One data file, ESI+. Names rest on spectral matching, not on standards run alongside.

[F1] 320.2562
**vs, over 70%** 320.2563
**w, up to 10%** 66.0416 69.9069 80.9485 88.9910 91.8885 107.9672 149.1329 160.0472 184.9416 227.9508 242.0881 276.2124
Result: No annotation. Elutes at 5.3 min.

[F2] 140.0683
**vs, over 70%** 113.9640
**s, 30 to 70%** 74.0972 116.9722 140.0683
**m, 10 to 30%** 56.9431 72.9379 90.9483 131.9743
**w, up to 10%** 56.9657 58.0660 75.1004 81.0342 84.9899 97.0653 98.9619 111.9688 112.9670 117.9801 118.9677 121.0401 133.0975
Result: Unassigned. Elutes at 5.0 min.

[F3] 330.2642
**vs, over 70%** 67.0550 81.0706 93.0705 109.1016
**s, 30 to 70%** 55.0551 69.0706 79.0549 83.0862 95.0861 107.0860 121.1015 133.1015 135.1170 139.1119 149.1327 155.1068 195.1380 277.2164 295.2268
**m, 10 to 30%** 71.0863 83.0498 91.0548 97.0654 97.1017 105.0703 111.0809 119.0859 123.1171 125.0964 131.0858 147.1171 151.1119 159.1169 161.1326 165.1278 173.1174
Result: Ion C18H36NO4+, likely [M+NH4]+ of C18H32O4; structure open. Estimated probability 0.99. Elutes at 4.8 min.
Peak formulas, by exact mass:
- 295.2268: C18H31O3+
- 277.2164: C18H29O2+
- 173.1174: C9H17O3+
- 165.1278: C11H17O+
- 161.1326: C12H17+
- 159.1169: C12H15+
- 155.1068: C9H15O2+
- 151.1119: C10H15O+
- 149.1327: C11H17+
- 147.1171: C11H15+
- 139.1119: C9H15O+
- 135.1170: C10H15+
- 133.1015: C10H13+
- 131.0858: C10H11+
- 125.0964: C8H13O+
- 123.1171: C9H15+
- 121.1015: C9H13+
- 119.0859: C9H11+
- 111.0809: C7H11O+
- 109.1016: C8H13+
- 107.0860: C8H11+
- 105.0703: C8H9+
- 97.1017: C7H13+
- 97.0654: C6H9O+
- 95.0861: C7H11+
- 93.0705: C7H9+
- 91.0548: C7H7+
- 83.0862: C6H11+
- 83.0498: C5H7O+
- 81.0706: C6H9+
- 79.0549: C6H7+
- 71.0863: C5H11+
- 69.0706: C5H9+
- 67.0550: C5H7+
- 55.0551: C4H7+

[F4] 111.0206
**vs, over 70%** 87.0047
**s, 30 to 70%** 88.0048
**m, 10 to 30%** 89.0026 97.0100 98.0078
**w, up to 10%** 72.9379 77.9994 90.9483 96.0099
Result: No annotation. Elutes at 5.6 min.

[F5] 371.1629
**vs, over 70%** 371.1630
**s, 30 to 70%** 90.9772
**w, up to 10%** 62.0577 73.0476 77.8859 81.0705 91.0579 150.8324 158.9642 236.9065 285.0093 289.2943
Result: Not annotated. Elutes at 5.7 min.

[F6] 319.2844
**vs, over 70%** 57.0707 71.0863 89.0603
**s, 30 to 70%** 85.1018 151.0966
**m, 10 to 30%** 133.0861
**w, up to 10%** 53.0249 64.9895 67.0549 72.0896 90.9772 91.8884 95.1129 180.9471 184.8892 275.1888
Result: C18H38O4, seen as [M+H]+. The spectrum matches Triethylene Glycol Monododecyl Ether, CCCCCCCCCCCCOCCOCCOCCO (MSI level 2). Branching and double-bond position are not determined by this spectrum. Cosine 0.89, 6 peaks. Elutes at 5.7 min.
Peak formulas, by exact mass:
- 151.0966: C6H15O4+
- 85.1018: C6H13+
- 71.0863: C5H11+
- 57.0707: C4H9+

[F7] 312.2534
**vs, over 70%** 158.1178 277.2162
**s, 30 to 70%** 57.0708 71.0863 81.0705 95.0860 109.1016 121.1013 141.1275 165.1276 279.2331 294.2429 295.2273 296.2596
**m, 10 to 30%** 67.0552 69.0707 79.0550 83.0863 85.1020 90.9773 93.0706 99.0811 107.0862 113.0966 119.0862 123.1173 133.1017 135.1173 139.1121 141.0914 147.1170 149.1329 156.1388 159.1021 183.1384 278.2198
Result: The ion is C18H34NO3+. Estimated probability 1.00. Elutes at 4.7 min.
Peak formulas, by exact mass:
- 295.2273: C18H31O3+
- 294.2429: C18H32NO2+
- 277.2162: C18H29O2+
- 183.1384: C11H19O2+
- 165.1276: C11H17O+
- 159.1021: C8H15O3+
- 158.1178: C8H16NO2+
- 156.1388: C9H18NO+
- 149.1329: C11H17+
- 147.1170: C11H15+
- 141.1275: C9H17O+
- 141.0914: C8H13O2+
- 139.1121: C9H15O+
- 135.1173: C10H15+
- 133.1017: C10H13+
- 123.1173: C9H15+
- 121.1013: C9H13+
- 119.0862: C9H11+
- 113.0966: C7H13O+
- 109.1016: C8H13+
- 107.0862: C8H11+
- 99.0811: C6H11O+
- 95.0860: C7H11+
- 93.0706: C7H9+
- 85.1020: C6H13+
- 83.0863: C6H11+
- 81.0705: C6H9+
- 79.0550: C6H7+
- 71.0863: C5H11+
- 69.0707: C5H9+
- 67.0552: C5H7+
- 57.0708: C4H9+

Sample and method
Study organism: Homo sapiens
MS platform: Q Exactive
Study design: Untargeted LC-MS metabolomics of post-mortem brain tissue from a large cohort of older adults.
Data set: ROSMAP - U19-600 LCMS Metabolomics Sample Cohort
